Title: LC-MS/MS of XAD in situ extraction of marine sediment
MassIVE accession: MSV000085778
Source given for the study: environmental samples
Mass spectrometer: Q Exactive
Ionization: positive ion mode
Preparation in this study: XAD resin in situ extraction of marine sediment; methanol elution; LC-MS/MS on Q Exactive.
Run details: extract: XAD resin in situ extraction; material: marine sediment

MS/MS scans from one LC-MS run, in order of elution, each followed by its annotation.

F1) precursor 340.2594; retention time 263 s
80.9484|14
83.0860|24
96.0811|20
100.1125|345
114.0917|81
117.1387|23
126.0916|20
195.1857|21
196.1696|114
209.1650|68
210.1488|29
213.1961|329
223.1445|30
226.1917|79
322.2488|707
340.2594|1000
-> Composition C18H34N3O3+; not identified further.
Assigned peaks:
  100.1125: C6H14N+
  114.0917: C6H12NO+
  196.1696: C12H22NO+
  209.1650: C12H21N2O+
  210.1488: C12H20NO2+
  213.1961: C12H25N2O+
  223.1445: C12H19N2O2+
  226.1917: C12H24N3O+
  322.2488: C18H32N3O2+ loss of H2O
  340.2594: precursor

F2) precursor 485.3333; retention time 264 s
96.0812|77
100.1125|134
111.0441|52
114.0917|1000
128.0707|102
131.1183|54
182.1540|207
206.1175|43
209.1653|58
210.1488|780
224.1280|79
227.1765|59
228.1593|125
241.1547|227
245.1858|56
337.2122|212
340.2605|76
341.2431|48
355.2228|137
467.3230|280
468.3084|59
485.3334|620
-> Ion C24H45N4O6+, likely [M+H]+ of C24H44N4O6; structure open.
Assigned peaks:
  96.0812: C6H10N+
  100.1125: C6H14N+
  111.0441: C6H7O2+
  114.0917: C6H12NO+
  128.0707: C6H10NO2+
  131.1183: C6H15N2O+
  182.1540: C11H20NO+
  206.1175: C12H16NO2+
  209.1653: C12H21N2O+
  210.1488: C12H20NO2+
  224.1280: C12H18NO3+
  227.1765: C12H23N2O2+
  228.1593: C12H22NO3+
  241.1547: C12H21N2O3+
  245.1858: C12H25N2O3+
  337.2122: C18H29N2O4+
  340.2605: C18H34N3O3+
  355.2228: C18H31N2O5+
  467.3230: C24H43N4O5+ loss of H2O
  468.3084: C24H42N3O6+ loss of NH3
  485.3334: precursor

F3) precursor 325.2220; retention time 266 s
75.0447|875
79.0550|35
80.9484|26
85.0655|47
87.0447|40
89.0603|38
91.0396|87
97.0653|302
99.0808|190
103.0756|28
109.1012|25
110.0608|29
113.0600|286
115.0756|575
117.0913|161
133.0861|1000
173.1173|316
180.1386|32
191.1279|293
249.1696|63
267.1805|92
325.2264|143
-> Ion C15H33O7+, likely [M+H]+ of C15H32O7; structure open.
Assigned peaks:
  75.0447: C3H7O2+
  85.0655: C5H9O+
  87.0447: C4H7O2+
  91.0396: C3H7O3+
  97.0653: C6H9O+
  99.0808: C6H11O+
  113.0600: C6H9O2+
  115.0756: C6H11O2+
  117.0913: C6H13O2+
  133.0861: C6H13O3+
  173.1173: C9H17O3+
  191.1279: C9H19O4+
  249.1696: C12H25O5+ loss of C3H8O2
  267.1805: C12H27O6+ loss of C3H6O
  325.2264: precursor
Ranked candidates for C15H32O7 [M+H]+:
  CC(O)COCC(COCC(C)OCC(C)O)OCC(C)O 12%
  CC(O)COC(C)COCC(O)COC(C)COC(C)CO 5%
  something else 83%

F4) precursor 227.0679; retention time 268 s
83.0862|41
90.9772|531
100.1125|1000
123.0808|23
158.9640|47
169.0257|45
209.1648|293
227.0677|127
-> Not annotated.

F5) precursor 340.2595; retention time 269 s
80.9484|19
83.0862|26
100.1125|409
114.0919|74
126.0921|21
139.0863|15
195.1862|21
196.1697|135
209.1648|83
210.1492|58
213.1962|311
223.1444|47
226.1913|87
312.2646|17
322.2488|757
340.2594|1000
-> Ion C18H34N3O3+, likely [M+H]+ of C18H33N3O3; structure open.
Assigned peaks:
  100.1125: C6H14N+
  114.0919: C6H12NO+
  196.1697: C12H22NO+
  209.1648: C12H21N2O+
  210.1492: C12H20NO2+
  213.1962: C12H25N2O+
  223.1444: C12H19N2O2+
  226.1913: C12H24N3O+
  322.2488: C18H32N3O2+ loss of H2O
  340.2594: precursor
Ranked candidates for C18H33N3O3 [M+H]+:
  O=C1CCCCCNC(=O)CCCCC(=O)NCCCCCCN1 (in silico) 17%
  O=C1CCCCCNC(=O)CCCCCNC(=O)CCCCCN1 12%
  something else 71%

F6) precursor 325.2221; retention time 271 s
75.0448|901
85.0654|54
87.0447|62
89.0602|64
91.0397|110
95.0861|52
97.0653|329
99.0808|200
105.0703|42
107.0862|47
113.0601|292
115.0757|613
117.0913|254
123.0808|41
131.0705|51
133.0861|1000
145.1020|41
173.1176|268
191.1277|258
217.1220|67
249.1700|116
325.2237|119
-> Ion C15H33O7+, likely [M+H]+ of C15H32O7; structure open.
Assigned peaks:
  75.0448: C3H7O2+
  85.0654: C5H9O+
  87.0447: C4H7O2+
  89.0602: C4H9O2+
  91.0397: C3H7O3+
  95.0861: C7H11+
  97.0653: C6H9O+
  99.0808: C6H11O+
  105.0703: C8H9+
  107.0862: C8H11+
  113.0601: C6H9O2+
  115.0757: C6H11O2+
  117.0913: C6H13O2+
  123.0808: C8H11O+
  131.0705: C6H11O3+
  133.0861: C6H13O3+
  145.1020: C11H13+
  173.1176: C9H17O3+
  191.1277: C9H19O4+
  249.1700: C12H25O5+ loss of C3H8O2
  325.2237: precursor
Ranked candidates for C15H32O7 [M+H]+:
  CC(O)COCC(COCC(C)OCC(C)O)OCC(C)O 12%
  CC(O)COC(C)COCC(O)COC(C)COC(C)CO 5%
  something else 83%

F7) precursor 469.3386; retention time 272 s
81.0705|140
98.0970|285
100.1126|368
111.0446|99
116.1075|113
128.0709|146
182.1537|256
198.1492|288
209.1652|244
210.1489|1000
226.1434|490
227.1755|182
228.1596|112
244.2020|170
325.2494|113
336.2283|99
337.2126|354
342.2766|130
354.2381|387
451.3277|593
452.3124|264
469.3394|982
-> Ion C24H45N4O5+, likely [M+H]+ of C24H44N4O5; structure open.
Assigned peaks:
  81.0705: C6H9+
  98.0970: C6H12N+
  100.1126: C6H14N+
  111.0446: C6H7O2+
  116.1075: C6H14NO+
  128.0709: C6H10NO2+
  182.1537: C11H20NO+
  198.1492: C11H20NO2+
  209.1652: C12H21N2O+
  210.1489: C12H20NO2+
  226.1434: C12H20NO3+
  227.1755: C12H23N2O2+
  228.1596: C12H22NO3+
  244.2020: C12H26N3O2+
  325.2494: C18H33N2O3+
  336.2283: C18H30N3O3+
  337.2126: C18H29N2O4+
  342.2766: C18H36N3O3+
  451.3277: C24H43N4O4+ loss of H2O
  452.3124: C24H42N3O5+ loss of NH3
  469.3394: precursor

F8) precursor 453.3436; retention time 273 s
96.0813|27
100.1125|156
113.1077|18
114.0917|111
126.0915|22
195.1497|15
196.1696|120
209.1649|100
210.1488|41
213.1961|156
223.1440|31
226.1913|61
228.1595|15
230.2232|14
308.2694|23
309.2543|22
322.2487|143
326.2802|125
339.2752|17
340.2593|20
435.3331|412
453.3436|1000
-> Ion C24H45N4O4+, likely [M+H]+ of C24H44N4O4; structure open.
Assigned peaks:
  96.0813: C6H10N+
  100.1125: C6H14N+
  113.1077: C6H13N2+
  114.0917: C6H12NO+
  126.0915: C7H12NO+
  196.1696: C12H22NO+
  209.1649: C12H21N2O+
  210.1488: C12H20NO2+
  213.1961: C12H25N2O+
  223.1440: C12H19N2O2+
  226.1913: C12H24N3O+
  308.2694: C18H34N3O+
  309.2543: C18H33N2O2+
  322.2487: C18H32N3O2+
  326.2802: C18H36N3O2+
  339.2752: C18H35N4O2+
  340.2593: C18H34N3O3+
  435.3331: C24H43N4O3+ loss of H2O
  453.3436: precursor
Ranked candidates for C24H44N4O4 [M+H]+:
  O=C1CCCCCNC(=O)CCCCCNC(=O)CCCCC(=O)NCCCCCCN1 (in silico) 9%
  O=C1CCCCC(=O)NCCCCCCNC(=O)CCCCC(=O)NCCCCCCN1 8%
  O=C1CCCCCNC(=O)CCCCCNC(=O)CCCCCNC(=O)CCCCCN1 6%
  something else 77%
